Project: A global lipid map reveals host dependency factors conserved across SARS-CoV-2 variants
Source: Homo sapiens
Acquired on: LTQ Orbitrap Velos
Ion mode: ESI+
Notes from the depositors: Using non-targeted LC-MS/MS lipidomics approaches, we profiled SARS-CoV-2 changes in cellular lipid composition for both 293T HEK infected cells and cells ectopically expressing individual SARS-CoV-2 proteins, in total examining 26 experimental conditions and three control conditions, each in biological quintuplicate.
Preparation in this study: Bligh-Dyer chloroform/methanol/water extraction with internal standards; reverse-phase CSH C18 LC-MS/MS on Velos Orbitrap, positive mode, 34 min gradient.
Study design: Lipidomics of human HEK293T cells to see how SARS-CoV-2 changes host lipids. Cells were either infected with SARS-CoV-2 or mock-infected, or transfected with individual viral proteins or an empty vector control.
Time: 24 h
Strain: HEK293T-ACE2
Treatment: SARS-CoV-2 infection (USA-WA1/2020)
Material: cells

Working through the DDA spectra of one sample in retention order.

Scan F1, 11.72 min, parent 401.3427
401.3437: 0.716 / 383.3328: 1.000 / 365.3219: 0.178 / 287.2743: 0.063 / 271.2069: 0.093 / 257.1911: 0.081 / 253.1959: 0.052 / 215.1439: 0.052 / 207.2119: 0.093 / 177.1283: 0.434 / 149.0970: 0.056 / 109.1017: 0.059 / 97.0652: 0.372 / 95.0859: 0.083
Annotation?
Level 3: C27H44O2 | [M+H]+ | 7-alpha-hydroxy-4-cholesten-3-one or isomer | CC(C)CCCC(C)C1CCC2C3C(O)CC4=CC(=O)CCC4(C)C3CCC12C Could also be 7alpha-Hydroxy-4-cholesten-3-one (CC(C)CCCC(C)C1CCC2C3C(O)C=C4CC(=O)CCC4(C)C3CCC12C). (Lipids and lipid-like molecules > Steroids and steroid derivatives)

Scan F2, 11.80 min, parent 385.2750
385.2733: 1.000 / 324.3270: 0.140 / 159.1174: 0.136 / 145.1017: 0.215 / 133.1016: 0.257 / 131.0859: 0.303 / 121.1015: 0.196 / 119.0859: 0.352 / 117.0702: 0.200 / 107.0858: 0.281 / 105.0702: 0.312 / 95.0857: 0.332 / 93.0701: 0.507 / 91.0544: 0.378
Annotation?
The ion is C25H37O3+.

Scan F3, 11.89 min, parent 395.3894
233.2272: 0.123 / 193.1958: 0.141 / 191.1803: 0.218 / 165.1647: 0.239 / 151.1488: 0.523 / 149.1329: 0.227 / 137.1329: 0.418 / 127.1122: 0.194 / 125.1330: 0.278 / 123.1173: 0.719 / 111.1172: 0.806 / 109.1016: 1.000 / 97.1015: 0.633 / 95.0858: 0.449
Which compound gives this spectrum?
Likely formula C26H50O2 ([M+H]+, ion C26H51O2+).

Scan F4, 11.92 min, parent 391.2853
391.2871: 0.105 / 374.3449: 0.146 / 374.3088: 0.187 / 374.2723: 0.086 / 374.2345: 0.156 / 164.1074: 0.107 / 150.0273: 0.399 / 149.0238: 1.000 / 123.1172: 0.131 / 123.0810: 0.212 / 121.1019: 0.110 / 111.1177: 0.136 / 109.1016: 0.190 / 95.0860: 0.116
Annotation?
The ion is C24H39O4+. Likely class: Benzene and substituted derivatives.
Possible structures for C24H38O4 [M+H]+ (probability): Dioctyl Phthalate, CCCCCCCCOC(=O)c1ccccc1C(=O)OCCCCCCCC 0.04; 2-O-octan-3-yl 1-O-octyl benzene-1,2-dicarboxylate, CCCCCCCCOC(=O)c1ccccc1C(=O)OC(CC)CCCCC 0.03; Di-n-2-propylpentylphthalate, CCCC(CCC)COC(=O)c1ccccc1C(=O)OCC(CCC)CCC 0.03; none of these 0.90

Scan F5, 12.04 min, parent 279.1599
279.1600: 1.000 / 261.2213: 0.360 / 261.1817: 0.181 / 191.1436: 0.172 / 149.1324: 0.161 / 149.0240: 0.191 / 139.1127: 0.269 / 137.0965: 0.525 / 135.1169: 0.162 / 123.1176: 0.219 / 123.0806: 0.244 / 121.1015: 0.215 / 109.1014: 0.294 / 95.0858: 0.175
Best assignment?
Likely formula C16H22O4 ([M+H]+, ion C16H23O4+).
Possible structures for C16H22O4 [M+H]+ (probability): Dibutyl phthalate, CCCCOC(=O)c1ccccc1C(=O)OCCCC 0.11; Diisobutyl phthalate, CC(C)COC(=O)c1ccccc1C(=O)OCC(C)C 0.03; none of these 0.86

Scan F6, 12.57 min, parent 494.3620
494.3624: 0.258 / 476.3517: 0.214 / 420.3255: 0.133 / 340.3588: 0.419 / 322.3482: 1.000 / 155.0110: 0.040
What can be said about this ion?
[M+H]+ of LPE O-20:1, C25H52NO6P.

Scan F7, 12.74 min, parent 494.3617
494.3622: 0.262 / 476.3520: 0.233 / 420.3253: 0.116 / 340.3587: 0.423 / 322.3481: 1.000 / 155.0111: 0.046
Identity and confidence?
[M+H]+ of LPE O-20:1, C25H52NO6P.

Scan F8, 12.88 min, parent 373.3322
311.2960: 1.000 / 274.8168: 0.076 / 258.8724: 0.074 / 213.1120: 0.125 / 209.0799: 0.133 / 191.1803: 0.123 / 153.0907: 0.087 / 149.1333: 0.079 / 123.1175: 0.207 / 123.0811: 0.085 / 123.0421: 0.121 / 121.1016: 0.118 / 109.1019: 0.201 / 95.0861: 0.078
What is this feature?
The ion is C22H45O4+.
Possible structures for C22H44O4 [M+H]+ (probability): 2-(2-hydroxyethoxy)ethyl octadecanoate, CCCCCCCCCCCCCCCCCC(=O)OCCOCCO 0.39; 2-(2-hydroxyethoxy)ethyl 16-methylheptadecanoate, CC(C)CCCCCCCCCCCCCCC(=O)OCCOCCO 0.11; none of these 0.50

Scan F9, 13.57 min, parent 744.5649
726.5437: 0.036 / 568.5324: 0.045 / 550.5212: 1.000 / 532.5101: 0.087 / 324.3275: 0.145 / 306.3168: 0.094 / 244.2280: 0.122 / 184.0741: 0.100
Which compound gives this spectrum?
Likely formula C41H77NO10 ([M+H]+, ion C41H78NO10+). Likely class: Sphingolipids.
Possible structures for C41H77NO10 [M+H]+ (probability): CCCCCCCCCCCCC(O)C(=O)NC(COC1OC(C(=O)O)C(O)C(O)C1O)C(O)CCCCCCCCCC1CC1CCCCCC 0.50; none of these 0.50

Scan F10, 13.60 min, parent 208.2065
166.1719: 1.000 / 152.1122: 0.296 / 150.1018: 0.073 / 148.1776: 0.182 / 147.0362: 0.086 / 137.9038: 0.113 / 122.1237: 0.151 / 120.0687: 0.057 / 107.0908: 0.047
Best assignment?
The ion is C14H26N+.

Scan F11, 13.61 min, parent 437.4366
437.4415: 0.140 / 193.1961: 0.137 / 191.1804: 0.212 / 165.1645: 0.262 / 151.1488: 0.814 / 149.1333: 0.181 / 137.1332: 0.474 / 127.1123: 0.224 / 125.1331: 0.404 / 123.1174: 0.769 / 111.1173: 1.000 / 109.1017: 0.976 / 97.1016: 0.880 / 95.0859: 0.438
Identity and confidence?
The ion is C29H57O2+.

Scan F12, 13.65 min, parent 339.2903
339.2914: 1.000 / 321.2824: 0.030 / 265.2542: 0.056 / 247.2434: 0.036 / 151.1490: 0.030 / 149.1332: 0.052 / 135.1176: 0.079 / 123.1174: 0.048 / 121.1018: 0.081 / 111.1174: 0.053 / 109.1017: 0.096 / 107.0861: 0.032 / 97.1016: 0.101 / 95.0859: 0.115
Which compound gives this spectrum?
The ion is C21H39O3+.

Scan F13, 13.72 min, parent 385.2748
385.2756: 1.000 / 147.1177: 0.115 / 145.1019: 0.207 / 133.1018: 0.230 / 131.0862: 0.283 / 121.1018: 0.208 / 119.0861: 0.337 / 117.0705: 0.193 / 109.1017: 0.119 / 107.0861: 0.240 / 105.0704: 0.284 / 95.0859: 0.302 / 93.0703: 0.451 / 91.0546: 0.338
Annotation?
The ion is C25H37O3+.

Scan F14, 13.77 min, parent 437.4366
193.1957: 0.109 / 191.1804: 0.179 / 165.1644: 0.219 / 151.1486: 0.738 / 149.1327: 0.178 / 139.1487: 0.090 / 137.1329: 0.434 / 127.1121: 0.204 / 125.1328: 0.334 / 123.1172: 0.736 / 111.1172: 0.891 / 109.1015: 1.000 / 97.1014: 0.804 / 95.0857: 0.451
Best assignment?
The ion is C29H57O2+.

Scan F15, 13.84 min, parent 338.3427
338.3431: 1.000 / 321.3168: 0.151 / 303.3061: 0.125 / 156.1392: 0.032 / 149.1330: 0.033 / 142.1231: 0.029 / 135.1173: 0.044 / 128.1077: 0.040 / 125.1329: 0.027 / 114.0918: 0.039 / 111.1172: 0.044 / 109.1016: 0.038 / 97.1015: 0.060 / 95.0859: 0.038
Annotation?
[M+H]+ of FA 22:1 amide, C22H43NO; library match, given at the level the spectrum supports. The chain is known only by its carbons and double bonds. Class: fatty acid amide.

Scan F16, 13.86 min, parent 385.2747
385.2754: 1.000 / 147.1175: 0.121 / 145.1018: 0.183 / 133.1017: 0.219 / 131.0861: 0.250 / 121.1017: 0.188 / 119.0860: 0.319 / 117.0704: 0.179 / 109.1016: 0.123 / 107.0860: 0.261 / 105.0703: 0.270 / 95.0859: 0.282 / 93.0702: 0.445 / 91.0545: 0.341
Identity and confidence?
The ion is C25H37O3+.

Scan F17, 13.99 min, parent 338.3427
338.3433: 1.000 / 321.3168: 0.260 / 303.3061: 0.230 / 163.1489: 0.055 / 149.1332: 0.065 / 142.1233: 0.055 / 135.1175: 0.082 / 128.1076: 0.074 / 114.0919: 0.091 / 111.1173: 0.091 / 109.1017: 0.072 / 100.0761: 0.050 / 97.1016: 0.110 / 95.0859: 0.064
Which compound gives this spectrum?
C22H43NO, seen as [M+H]+: FA 22:1 amide. The chain is known only by its carbons and double bonds. (fatty acid amide)

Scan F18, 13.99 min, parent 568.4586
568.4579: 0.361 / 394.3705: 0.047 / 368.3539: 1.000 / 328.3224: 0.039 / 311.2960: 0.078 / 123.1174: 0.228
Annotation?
Tentative composition C33H62NO6+.

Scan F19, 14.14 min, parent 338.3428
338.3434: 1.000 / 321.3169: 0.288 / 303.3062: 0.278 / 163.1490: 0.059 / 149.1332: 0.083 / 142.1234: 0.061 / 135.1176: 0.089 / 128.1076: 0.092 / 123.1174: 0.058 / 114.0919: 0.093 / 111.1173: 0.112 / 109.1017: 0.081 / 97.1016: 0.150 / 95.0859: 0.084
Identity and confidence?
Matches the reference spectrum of FA 22:1 amide: C22H43NO, ion [M+H]+. The chain is known only by its carbons and double bonds. Class: fatty acid amide.

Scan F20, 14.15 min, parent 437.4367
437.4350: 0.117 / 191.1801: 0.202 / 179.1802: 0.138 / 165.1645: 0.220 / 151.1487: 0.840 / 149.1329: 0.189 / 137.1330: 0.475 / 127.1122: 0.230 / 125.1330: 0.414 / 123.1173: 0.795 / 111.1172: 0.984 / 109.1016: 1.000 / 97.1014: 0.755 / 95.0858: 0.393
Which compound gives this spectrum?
The ion is C29H57O2+.
